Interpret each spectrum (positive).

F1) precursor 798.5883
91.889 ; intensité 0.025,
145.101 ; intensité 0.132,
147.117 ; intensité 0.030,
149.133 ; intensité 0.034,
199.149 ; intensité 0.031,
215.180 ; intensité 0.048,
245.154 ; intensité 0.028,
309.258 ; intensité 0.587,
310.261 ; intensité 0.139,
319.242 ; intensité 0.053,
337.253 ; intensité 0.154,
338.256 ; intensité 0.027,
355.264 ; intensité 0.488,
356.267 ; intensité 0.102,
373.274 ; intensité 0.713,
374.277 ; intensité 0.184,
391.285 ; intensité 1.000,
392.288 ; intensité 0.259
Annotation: Ion formula C48H80NO8+; adduct and structure open. This ion alone may not settle the call. Retention 280 s.
Peak assignments: 145.101 C11H13+; 215.180 C16H23+; 309.258 C23H33+; 319.242 C24H31+; 337.253 C24H33O+; 355.264 C24H35O2+; 373.274 C24H37O3+; 391.285 C24H39O4+

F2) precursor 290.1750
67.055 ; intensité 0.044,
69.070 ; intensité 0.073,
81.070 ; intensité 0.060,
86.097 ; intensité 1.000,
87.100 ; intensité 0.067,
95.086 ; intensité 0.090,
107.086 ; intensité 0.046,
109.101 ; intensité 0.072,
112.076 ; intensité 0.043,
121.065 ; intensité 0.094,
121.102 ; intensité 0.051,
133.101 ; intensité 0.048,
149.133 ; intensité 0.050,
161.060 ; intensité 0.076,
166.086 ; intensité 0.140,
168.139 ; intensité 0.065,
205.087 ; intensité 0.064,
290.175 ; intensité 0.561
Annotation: Ion formula C17H24NO3+; adduct and structure open. Retention 281 s.
Peak assignments: 67.055 C5H7+; 69.070 C5H9+; 81.070 C6H9+; 86.097 C5H12N+; 95.086 C7H11+; 107.086 C8H11+; 109.101 C8H13+; 112.076 C6H10NO+; 121.065 C8H9O+; 121.102 C9H13+; 133.101 C10H13+; 149.133 C11H17+; 161.060 C10H9O2+; 166.086 C9H12NO2+; 168.139 C10H18NO+; 205.087 C12H13O3+ loss of C5H11N; 290.175 C17H24NO3+ (precursor)

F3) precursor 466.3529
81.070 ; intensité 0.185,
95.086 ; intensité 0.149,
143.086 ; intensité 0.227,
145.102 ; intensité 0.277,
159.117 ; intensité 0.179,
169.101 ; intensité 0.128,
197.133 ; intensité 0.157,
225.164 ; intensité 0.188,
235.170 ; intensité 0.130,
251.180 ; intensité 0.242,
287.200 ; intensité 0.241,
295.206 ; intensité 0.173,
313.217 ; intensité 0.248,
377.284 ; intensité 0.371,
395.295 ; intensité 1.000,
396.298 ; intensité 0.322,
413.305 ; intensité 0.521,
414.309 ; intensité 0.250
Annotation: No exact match. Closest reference: trihydroxycholestanoic acid, CC(CCCC(C)C1CCC2C3C(O)CC4CC(O)CCC4(C)C3CC(O)C12C)C(=O)O ([M+NH4]+ 468.3684), shifted by -2.0157 (-H2). Likely C27H44O5, observed as [M+NH4]+. The link is tentative. Retention 285 s.
Peak assignments: 81.070 C6H9+; 95.086 C7H11+; 143.086 C11H11+; 145.102 C11H13+; 159.117 C12H15+; 169.101 C13H13+; 197.133 C15H17+; 225.164 C17H21+; 235.170 C15H23O2+; 251.180 C19H23+; 377.284 C27H37O+ loss of H11NO4; 395.295 C27H39O2+ loss of H9NO3; 413.305 C27H41O3+ loss of 2 H2O + NH3

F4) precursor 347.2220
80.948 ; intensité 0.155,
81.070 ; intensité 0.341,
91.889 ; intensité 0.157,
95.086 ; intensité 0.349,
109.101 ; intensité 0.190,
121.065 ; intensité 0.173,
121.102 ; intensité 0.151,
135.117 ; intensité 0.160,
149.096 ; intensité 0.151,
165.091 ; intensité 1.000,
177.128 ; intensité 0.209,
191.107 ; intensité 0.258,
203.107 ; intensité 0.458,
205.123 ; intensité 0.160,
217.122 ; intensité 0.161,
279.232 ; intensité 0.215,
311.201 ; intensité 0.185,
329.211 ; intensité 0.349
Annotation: Ion formula C21H31O4+; adduct and structure open. Retention 285 s.
Peak assignments: 81.070 C6H9+; 95.086 C7H11+; 109.101 C8H13+; 121.065 C8H9O+; 121.102 C9H13+; 135.117 C10H15+; 149.096 C10H13O+; 165.091 C10H13O2+; 177.128 C12H17O+; 191.107 C12H15O2+; 203.107 C13H15O2+; 205.123 C13H17O2+; 217.122 C14H17O2+; 311.201 C21H27O2+ loss of 2 H2O; 329.211 C21H29O3+ loss of H2O

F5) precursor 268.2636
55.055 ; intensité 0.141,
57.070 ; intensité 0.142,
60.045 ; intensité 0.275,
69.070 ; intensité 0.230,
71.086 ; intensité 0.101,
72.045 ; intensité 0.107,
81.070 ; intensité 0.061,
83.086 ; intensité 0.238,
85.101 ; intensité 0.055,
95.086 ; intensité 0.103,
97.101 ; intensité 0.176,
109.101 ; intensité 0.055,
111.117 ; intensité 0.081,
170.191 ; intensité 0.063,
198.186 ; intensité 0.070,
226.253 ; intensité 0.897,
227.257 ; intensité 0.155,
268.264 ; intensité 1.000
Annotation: Ion formula C17H34NO+; adduct and structure open. Retention 286 s.
Peak assignments: 55.055 C4H7+; 57.070 C4H9+; 60.045 C2H6NO+; 69.070 C5H9+; 71.086 C5H11+; 72.045 C3H6NO+; 81.070 C6H9+; 83.086 C6H11+; 85.101 C6H13+; 95.086 C7H11+; 97.101 C7H13+; 109.101 C8H13+; 111.117 C8H15+; 170.191 C11H24N+ loss of C6H10O; 198.186 C12H24NO+ loss of C5H10; 226.253 C15H32N+ loss of C2H2O; 268.264 C17H34NO+ (precursor)

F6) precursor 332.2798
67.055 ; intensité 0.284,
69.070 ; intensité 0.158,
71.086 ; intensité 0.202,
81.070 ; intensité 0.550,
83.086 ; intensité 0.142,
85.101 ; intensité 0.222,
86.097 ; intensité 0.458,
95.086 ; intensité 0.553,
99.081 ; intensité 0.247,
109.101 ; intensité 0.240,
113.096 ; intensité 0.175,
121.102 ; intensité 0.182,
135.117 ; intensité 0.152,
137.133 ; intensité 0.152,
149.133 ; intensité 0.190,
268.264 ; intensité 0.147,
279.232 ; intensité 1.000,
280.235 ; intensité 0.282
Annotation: Ion formula C18H38NO4+; adduct and structure open. Retention 286 s.
Peak assignments: 67.055 C5H7+; 69.070 C5H9+; 71.086 C5H11+; 81.070 C6H9+; 83.086 C6H11+; 85.101 C6H13+; 95.086 C7H11+; 99.081 C6H11O+; 109.101 C8H13+; 113.096 C7H13O+; 121.102 C9H13+; 135.117 C10H15+; 137.133 C10H17+; 149.133 C11H17+; 268.264 C17H34NO+ loss of CH2O2 + H2O; 279.232 C18H31O2+ loss of 2 H2O + NH3

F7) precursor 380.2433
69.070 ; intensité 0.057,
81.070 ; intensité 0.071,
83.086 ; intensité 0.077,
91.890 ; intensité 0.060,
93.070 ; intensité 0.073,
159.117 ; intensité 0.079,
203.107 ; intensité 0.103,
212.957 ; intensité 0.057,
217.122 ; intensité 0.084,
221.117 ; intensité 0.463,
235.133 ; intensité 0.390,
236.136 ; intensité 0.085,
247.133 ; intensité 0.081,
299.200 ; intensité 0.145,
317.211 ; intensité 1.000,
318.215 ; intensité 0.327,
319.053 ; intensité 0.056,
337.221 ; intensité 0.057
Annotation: C21H34NO5+; most likely C21H30O5 as [M+NH4]+. No structure assigned. Class: Prenol lipids. Retention 287 s.
Peak assignments: 69.070 C5H9+; 81.070 C6H9+; 83.086 C6H11+; 93.070 C7H9+; 159.117 C12H15+; 203.107 C13H15O2+; 217.122 C14H17O2+; 221.117 C13H17O3+; 235.133 C14H19O3+; 247.133 C15H19O3+; 317.211 C20H29O3+ loss of CH5NO2

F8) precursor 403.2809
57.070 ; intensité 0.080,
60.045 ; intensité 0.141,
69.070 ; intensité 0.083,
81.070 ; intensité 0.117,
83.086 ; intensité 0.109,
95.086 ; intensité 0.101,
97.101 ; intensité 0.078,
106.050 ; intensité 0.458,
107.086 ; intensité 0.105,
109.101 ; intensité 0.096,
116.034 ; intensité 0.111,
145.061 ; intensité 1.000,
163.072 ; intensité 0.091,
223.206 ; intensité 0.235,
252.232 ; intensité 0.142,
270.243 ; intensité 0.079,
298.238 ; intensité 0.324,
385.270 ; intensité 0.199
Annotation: C20H39N2O6+; most likely C20H38N2O6 as [M+H]+. No structure assigned. Retention 293 s.
Structure candidates for C20H38N2O6 [M+H]+, most likely first: CC(C)CCCCCCCCCC(O)CC(=O)NCC(=O)NC(CO)C(=O)O (in silico) (12%); CCCCCCCCCCCCC(O)CC(=O)NCC(=O)NC(CO)C(=O)O (in silico) (6%); none of these (82%)
Peak assignments: 57.070 C4H9+; 60.045 C2H6NO+; 69.070 C5H9+; 81.070 C6H9+; 83.086 C6H11+; 95.086 C7H11+; 97.101 C7H13+; 106.050 C3H8NO3+; 107.086 C8H11+; 109.101 C8H13+; 116.034 C4H6NO3+; 145.061 C5H9N2O3+; 163.072 C5H11N2O4+; 223.206 C15H27O+; 252.232 C16H30NO+; 270.243 C16H32NO2+; 298.238 C17H32NO3+; 385.270 C20H37N2O5+ loss of H2O

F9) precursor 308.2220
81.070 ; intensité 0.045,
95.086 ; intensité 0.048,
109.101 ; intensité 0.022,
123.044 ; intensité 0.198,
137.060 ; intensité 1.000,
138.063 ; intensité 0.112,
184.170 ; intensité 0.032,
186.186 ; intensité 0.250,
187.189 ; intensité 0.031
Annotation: Ion formula C18H30NO3+; adduct and structure open. Retention 294 s.
Peak assignments: 81.070 C6H9+; 95.086 C7H11+; 123.044 C7H7O2+; 137.060 C8H9O2+; 186.186 C11H24NO+

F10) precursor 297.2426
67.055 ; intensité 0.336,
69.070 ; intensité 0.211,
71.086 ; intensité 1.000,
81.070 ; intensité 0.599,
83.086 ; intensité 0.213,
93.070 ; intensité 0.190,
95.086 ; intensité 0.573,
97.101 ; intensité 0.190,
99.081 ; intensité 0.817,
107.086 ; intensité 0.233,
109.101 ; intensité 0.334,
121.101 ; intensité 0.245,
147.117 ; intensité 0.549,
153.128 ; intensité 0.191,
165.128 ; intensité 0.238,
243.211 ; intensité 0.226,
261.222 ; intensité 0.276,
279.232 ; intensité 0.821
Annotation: Ion formula C18H33O3+; adduct and structure open. Retention 295 s.
Peak assignments: 67.055 C5H7+; 69.070 C5H9+; 71.086 C5H11+; 81.070 C6H9+; 83.086 C6H11+; 93.070 C7H9+; 95.086 C7H11+; 97.101 C7H13+; 99.081 C6H11O+; 107.086 C8H11+; 109.101 C8H13+; 121.101 C9H13+; 147.117 C11H15+; 153.128 C10H17O+; 165.128 C11H17O+; 243.211 C18H27+ loss of 3 H2O; 261.222 C18H29O+ loss of 2 H2O; 279.232 C18H31O2+ loss of H2O

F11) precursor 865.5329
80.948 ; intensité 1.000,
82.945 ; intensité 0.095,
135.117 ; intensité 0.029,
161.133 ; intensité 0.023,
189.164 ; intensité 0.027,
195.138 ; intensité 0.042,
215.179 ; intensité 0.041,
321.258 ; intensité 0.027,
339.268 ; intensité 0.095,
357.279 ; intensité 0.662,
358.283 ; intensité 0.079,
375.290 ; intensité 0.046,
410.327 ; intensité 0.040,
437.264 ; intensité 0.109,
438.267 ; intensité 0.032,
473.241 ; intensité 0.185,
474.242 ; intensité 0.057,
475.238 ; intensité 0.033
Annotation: Unassigned. Retention 295 s.

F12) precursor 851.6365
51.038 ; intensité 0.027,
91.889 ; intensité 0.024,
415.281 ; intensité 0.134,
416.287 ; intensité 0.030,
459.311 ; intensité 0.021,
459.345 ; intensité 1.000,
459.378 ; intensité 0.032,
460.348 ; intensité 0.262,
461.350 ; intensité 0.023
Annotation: Not annotated. Retention 298 s.

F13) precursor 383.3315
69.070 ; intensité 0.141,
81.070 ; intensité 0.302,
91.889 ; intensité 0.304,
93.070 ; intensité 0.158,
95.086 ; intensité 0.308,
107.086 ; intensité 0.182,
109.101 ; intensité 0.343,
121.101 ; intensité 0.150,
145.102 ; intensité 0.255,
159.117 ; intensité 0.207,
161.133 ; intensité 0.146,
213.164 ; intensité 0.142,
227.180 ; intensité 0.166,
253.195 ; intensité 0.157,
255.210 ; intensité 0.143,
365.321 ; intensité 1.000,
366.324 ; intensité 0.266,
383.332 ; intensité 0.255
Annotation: Ion formula C27H43O+; adduct and structure open. Retention 299 s.
Peak assignments: 69.070 C5H9+; 81.070 C6H9+; 93.070 C7H9+; 95.086 C7H11+; 107.086 C8H11+; 109.101 C8H13+; 121.101 C9H13+; 145.102 C11H13+; 159.117 C12H15+; 161.133 C12H17+; 213.164 C16H21+; 227.180 C17H23+; 253.195 C19H25+; 255.210 C19H27+; 365.321 C27H41+ loss of H2O; 383.332 C27H43O+ (precursor)

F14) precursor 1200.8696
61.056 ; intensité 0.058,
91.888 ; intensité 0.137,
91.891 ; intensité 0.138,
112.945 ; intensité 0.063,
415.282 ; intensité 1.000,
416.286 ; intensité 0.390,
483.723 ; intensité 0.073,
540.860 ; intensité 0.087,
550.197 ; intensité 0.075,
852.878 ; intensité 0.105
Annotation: Unassigned. Retention 299 s.

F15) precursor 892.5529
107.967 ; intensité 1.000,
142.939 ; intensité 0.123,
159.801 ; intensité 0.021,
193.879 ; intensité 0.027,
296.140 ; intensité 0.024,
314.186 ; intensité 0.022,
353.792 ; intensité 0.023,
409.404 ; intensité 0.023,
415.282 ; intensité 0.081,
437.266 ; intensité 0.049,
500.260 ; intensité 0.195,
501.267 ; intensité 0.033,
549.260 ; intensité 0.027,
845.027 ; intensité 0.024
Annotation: Unknown. Retention 300 s.

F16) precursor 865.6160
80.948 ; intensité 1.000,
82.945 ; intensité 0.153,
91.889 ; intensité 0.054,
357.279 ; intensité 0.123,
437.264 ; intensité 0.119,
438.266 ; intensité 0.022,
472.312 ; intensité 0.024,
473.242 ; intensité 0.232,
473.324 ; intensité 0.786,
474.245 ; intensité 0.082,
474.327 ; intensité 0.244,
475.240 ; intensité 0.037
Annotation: Unknown. Retention 300 s.

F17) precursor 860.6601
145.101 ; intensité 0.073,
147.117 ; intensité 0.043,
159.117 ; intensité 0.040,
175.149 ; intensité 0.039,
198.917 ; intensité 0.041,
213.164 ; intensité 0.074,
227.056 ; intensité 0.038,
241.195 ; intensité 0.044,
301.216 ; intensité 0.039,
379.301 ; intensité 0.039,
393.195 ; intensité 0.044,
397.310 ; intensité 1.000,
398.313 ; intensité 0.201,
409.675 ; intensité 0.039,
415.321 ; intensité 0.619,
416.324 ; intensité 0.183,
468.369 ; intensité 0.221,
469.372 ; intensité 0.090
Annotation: Not annotated. Retention 301 s.

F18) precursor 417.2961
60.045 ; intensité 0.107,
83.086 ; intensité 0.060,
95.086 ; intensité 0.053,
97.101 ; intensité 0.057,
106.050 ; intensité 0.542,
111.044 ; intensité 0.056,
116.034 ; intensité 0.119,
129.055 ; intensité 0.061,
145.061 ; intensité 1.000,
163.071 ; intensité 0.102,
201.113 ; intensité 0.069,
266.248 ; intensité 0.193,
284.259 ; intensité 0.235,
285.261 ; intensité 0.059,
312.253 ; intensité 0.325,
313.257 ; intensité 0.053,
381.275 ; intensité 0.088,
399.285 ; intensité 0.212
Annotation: C21H41N2O6+; most likely C21H40N2O6 as [M+H]+. No structure assigned. Retention 305 s.
Structure candidates for C21H40N2O6 [M+H]+, most likely first: CCCCCCCCCCCCCC(O)CC(=O)NCC(=O)NC(CO)C(=O)O (in silico) (15%); CC(C)CCCCCCCCCCC(O)CC(=O)NCC(=O)NC(CO)C(=O)O (in silico) (6%); none of these (79%)
Peak assignments: 60.045 C2H6NO+; 83.086 C6H11+; 95.086 C7H11+; 97.101 C7H13+; 106.050 C3H8NO3+; 111.044 C6H7O2+; 116.034 C4H6NO3+; 129.055 C6H9O3+; 145.061 C5H9N2O3+; 163.071 C5H11N2O4+; 201.113 C10H17O4+; 266.248 C17H32NO+; 284.259 C17H34NO2+; 312.253 C18H34NO3+; 381.275 C21H37N2O4+ loss of 2 H2O; 399.285 C21H39N2O5+ loss of H2O

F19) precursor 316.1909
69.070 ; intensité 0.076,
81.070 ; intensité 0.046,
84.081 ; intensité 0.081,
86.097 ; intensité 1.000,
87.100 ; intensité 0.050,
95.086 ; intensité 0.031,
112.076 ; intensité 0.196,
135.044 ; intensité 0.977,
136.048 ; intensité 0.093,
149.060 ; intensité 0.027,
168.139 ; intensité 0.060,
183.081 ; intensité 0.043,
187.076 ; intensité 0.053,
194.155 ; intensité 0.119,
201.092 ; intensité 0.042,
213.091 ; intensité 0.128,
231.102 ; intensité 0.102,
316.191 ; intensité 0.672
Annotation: [M+H]+ of C19H25NO3. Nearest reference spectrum piperettine, O=C(CCCCC=Cc1ccc2c(c1)OCO2)N1CCCCC1; the fit is partial, so an isomer is as likely. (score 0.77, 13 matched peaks). Retention 306 s.
Peak assignments: 81.070 C6H9+; 84.081 C5H10N+; 86.097 C5H12N+; 112.076 C6H10NO+; 135.044 C8H7O2+; 187.076 C12H11O2+; 194.155 C12H20NO+; 213.091 C14H13O2+; 231.102 C14H15O3+ loss of C5H11N; 316.191 C19H26NO3+ (precursor)

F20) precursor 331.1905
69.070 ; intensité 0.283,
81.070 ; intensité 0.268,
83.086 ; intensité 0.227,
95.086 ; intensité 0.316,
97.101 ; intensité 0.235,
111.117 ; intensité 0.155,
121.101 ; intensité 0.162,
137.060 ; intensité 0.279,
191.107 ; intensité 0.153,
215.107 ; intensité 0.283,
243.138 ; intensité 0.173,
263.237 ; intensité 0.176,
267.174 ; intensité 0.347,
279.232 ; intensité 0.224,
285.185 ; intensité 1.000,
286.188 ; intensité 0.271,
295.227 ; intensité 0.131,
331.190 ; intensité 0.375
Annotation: Ion formula C20H27O4+; adduct and structure open. Retention 306 s.
Peak assignments: 69.070 C5H9+; 81.070 C6H9+; 83.086 C6H11+; 95.086 C7H11+; 97.101 C7H13+; 111.117 C8H15+; 121.101 C9H13+; 137.060 C8H9O2+; 191.107 C12H15O2+; 215.107 C14H15O2+; 243.138 C16H19O2+ loss of C4H8O2; 267.174 C19H23O+ loss of CH2O2 + H2O; 285.185 C19H25O2+ loss of CH2O2; 331.190 C20H27O4+ (precursor)

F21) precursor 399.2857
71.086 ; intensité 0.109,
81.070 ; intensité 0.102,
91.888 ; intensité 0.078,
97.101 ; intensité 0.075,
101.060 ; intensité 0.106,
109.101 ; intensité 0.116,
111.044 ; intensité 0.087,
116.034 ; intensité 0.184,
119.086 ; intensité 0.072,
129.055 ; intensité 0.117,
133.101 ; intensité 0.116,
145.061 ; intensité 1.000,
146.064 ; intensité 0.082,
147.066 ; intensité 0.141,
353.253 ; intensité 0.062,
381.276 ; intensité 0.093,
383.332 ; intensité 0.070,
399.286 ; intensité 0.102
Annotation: Ion formula C21H39N2O5+; adduct and structure open. This ion alone may not settle the call. Retention 309 s.
Peak assignments: 71.086 C5H11+; 81.070 C6H9+; 97.101 C7H13+; 101.060 C5H9O2+; 109.101 C8H13+; 111.044 C6H7O2+; 116.034 C4H6NO3+; 119.086 C9H11+; 129.055 C6H9O3+; 133.101 C10H13+; 145.061 C5H9N2O3+; 381.276 C21H37N2O4+ loss of H2O; 399.286 C21H39N2O5+ (precursor)

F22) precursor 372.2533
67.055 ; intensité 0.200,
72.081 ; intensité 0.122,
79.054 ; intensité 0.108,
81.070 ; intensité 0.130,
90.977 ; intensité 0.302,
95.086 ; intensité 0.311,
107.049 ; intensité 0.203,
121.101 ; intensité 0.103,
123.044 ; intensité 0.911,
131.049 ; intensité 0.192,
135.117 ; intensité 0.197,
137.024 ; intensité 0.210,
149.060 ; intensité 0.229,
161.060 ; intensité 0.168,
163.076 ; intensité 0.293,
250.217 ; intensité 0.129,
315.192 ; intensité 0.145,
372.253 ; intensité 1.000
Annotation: C23H34NO3+; most likely C23H33NO3 as [M+H]+. No structure assigned. Retention 311 s.
Structure candidates for C23H33NO3 [M+H]+, most likely first: CC(C)CNC(=O)C=CC=CCCCCCCC=Cc1ccc(O)c(O)c1 (in silico) (18%); CC(C)CNC(=O)C=CCCCCCCCC=Cc1ccc2c(c1)OCO2 (3%); none of these (79%)
Peak assignments: 67.055 C5H7+; 72.081 C4H10N+; 79.054 C6H7+; 81.070 C6H9+; 95.086 C7H11+; 107.049 C7H7O+; 121.101 C9H13+; 123.044 C7H7O2+; 131.049 C9H7O+; 135.117 C10H15+; 137.024 C7H5O3+; 149.060 C9H9O2+; 161.060 C10H9O2+; 163.076 C10H11O2+; 250.217 C16H28NO+; 372.253 C23H34NO3+ (precursor)

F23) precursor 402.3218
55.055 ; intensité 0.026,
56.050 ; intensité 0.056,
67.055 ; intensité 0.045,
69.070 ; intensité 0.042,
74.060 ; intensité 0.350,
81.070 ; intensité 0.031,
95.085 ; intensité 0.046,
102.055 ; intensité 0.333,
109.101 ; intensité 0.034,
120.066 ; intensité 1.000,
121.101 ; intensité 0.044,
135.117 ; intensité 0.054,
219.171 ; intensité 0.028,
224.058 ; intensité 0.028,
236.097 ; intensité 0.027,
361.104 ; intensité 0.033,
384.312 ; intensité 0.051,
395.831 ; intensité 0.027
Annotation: C22H44NO5+; most likely C22H43NO5 as [M+H]+. No structure assigned. Retention 313 s.
Structure candidates for C22H43NO5 [M+H]+, most likely first: CCCCCCC(O)CCCCCCCCCCC(=O)NC(C(=O)O)C(C)O (in silico) (17%); CCCCCCC(O)CCCCCCCCCCC(=O)NC(CCO)C(=O)O (in silico) (3%); none of these (80%)
Peak assignments: 56.050 C3H6N+; 67.055 C5H7+; 69.070 C5H9+; 74.060 C3H8NO+; 95.085 C7H11+; 102.055 C4H8NO2+; 120.066 C4H10NO3+; 121.101 C9H13+; 135.117 C10H15+; 384.312 C22H42NO4+ loss of H2O

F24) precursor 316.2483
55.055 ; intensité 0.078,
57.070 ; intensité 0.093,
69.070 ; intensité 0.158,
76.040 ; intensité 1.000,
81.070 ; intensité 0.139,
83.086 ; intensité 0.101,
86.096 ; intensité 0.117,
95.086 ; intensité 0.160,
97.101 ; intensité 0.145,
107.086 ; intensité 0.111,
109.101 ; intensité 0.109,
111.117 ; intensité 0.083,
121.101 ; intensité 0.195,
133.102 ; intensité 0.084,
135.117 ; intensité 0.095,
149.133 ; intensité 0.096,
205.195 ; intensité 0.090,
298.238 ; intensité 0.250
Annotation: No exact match. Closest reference: 3-hydroxyhexadecanoyl glycine, CCCCCCCCCCCCCC(O)CC(=O)NCC(=O)O ([M+H]+ 330.2639), shifted by -14.0157 (-CH2). Ion C17H34NO4+, neutral C17H33NO4. Reads as one CH2 fewer (demethylated form or lower homolog). The scaffold is a hypothesis. Retention 315 s.
Peak assignments: 55.055 C4H7+; 57.070 C4H9+; 69.070 C5H9+; 76.040 C2H6NO2+; 81.070 C6H9+; 83.086 C6H11+; 95.086 C7H11+; 97.101 C7H13+; 107.086 C8H11+; 109.101 C8H13+; 111.117 C8H15+; 121.101 C9H13+; 135.117 C10H15+; 149.133 C11H17+; 205.195 C15H25+; 298.238 C17H32NO3+ loss of H2O

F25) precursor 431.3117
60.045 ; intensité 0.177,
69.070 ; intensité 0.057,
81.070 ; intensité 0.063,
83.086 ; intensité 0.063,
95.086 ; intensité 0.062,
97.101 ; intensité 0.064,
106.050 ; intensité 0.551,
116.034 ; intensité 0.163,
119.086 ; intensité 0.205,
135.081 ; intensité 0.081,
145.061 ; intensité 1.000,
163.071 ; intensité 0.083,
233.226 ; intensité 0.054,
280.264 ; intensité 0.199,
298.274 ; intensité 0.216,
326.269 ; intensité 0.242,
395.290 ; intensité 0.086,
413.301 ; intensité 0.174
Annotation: C22H43N2O6+; most likely C22H42N2O6 as [M+H]+. No structure assigned. Class: Carboxylic acids and derivatives. Retention 319 s.
Structure candidates for C22H42N2O6 [M+H]+, most likely first: N-3-hydroxy-13-methyl-hexadecanoyl glycyl-serine, CC(C)CCCCCCCCCCCC(O)CC(=O)NCC(=O)NC(CO)C(=O)O (30%); CCCCCCCCCCCCCCC(O)CC(=O)NCC(=O)NC(CO)C(=O)O (in silico) (3%); CCCC(C)CCCCCCCCCC(O)CC(=O)NCC(=O)NC(CO)C(=O)O (3%); none of these (64%)
Peak assignments: 60.045 C2H6NO+; 69.070 C5H9+; 81.070 C6H9+; 83.086 C6H11+; 95.086 C7H11+; 97.101 C7H13+; 106.050 C3H8NO3+; 116.034 C4H6NO3+; 119.086 C9H11+; 135.081 C9H11O+; 145.061 C5H9N2O3+; 163.071 C5H11N2O4+; 233.226 C17H29+; 280.264 C18H34NO+; 298.274 C18H36NO2+; 326.269 C19H36NO3+; 395.290 C22H39N2O4+ loss of 2 H2O; 413.301 C22H41N2O5+ loss of H2O

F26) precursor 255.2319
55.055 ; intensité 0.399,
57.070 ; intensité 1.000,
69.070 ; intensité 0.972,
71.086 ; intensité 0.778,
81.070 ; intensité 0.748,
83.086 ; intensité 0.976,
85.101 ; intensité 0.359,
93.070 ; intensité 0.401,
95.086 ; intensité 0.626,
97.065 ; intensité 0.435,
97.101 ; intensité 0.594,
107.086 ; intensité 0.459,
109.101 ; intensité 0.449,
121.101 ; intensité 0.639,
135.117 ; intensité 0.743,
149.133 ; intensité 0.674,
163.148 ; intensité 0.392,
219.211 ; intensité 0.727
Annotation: Ion formula C16H31O2+; adduct and structure open. Class: Fatty Acyls. Retention 320 s.
Peak assignments: 55.055 C4H7+; 57.070 C4H9+; 69.070 C5H9+; 71.086 C5H11+; 81.070 C6H9+; 83.086 C6H11+; 85.101 C6H13+; 93.070 C7H9+; 95.086 C7H11+; 97.065 C6H9O+; 97.101 C7H13+; 107.086 C8H11+; 109.101 C8H13+; 121.101 C9H13+; 135.117 C10H15+; 219.211 C16H27+ loss of 2 H2O

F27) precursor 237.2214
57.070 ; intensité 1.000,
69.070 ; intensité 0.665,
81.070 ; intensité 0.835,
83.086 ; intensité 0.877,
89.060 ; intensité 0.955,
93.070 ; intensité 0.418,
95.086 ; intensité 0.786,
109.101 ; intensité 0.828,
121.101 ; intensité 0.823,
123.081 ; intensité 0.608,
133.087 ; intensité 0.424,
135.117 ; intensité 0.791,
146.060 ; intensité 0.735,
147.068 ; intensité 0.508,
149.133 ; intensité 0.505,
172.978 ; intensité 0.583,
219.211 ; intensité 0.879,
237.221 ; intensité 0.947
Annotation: Ion formula C16H29O+; adduct and structure open. Retention 320 s.
Peak assignments: 57.070 C4H9+; 69.070 C5H9+; 81.070 C6H9+; 83.086 C6H11+; 93.070 C7H9+; 95.086 C7H11+; 109.101 C8H13+; 121.101 C9H13+; 123.081 C8H11O+; 135.117 C10H15+; 149.133 C11H17+ loss of C5H12O; 219.211 C16H27+ loss of H2O; 237.221 C16H29O+ (precursor)

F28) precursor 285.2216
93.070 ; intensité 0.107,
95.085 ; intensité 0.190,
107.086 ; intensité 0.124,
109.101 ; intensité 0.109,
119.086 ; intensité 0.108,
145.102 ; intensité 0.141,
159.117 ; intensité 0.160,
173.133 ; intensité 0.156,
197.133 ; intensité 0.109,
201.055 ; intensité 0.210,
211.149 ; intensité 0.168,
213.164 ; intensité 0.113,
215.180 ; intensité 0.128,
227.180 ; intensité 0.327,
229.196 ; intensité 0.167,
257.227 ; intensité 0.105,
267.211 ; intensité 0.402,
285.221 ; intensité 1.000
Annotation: Ion formula C20H29O+; adduct and structure open. Retention 321 s.
Peak assignments: 93.070 C7H9+; 95.085 C7H11+; 107.086 C8H11+; 109.101 C8H13+; 119.086 C9H11+; 145.102 C11H13+; 159.117 C12H15+; 173.133 C13H17+; 197.133 C15H17+ loss of C5H12O; 211.149 C16H19+ loss of C4H10O; 213.164 C16H21+ loss of C4H8O; 215.180 C16H23+ loss of C4H6O; 227.180 C17H23+ loss of C3H6O; 229.196 C17H25+ loss of C3H4O; 257.227 C19H29+ loss of CO; 267.211 C20H27+ loss of H2O; 285.221 C20H29O+ (precursor)

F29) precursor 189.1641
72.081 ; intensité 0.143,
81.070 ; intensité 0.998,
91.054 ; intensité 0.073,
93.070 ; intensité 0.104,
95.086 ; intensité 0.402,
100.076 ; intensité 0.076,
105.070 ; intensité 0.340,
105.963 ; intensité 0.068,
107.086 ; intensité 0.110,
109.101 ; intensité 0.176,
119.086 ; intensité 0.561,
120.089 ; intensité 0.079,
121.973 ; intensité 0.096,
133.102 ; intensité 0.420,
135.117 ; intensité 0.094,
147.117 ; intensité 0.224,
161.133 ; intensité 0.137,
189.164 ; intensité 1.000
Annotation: Ion formula C14H21+; adduct and structure open. Retention 321 s.
Peak assignments: 81.070 C6H9+; 91.054 C7H7+ loss of C7H14; 93.070 C7H9+ loss of C7H12; 95.086 C7H11+ loss of C7H10; 105.070 C8H9+ loss of C6H12; 107.086 C8H11+ loss of C6H10; 109.101 C8H13+ loss of C6H8; 119.086 C9H11+ loss of C5H10; 133.102 C10H13+ loss of C4H8; 135.117 C10H15+ loss of C4H6; 147.117 C11H15+ loss of C3H6; 161.133 C12H17+ loss of C2H4; 189.164 C14H21+ (precursor)

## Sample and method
Source: Homo sapiens
MS platform: Q Exactive
Preparation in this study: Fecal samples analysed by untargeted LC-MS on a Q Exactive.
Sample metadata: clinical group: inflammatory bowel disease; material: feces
Data set: IBD Stool Samples Metabolomics
Repository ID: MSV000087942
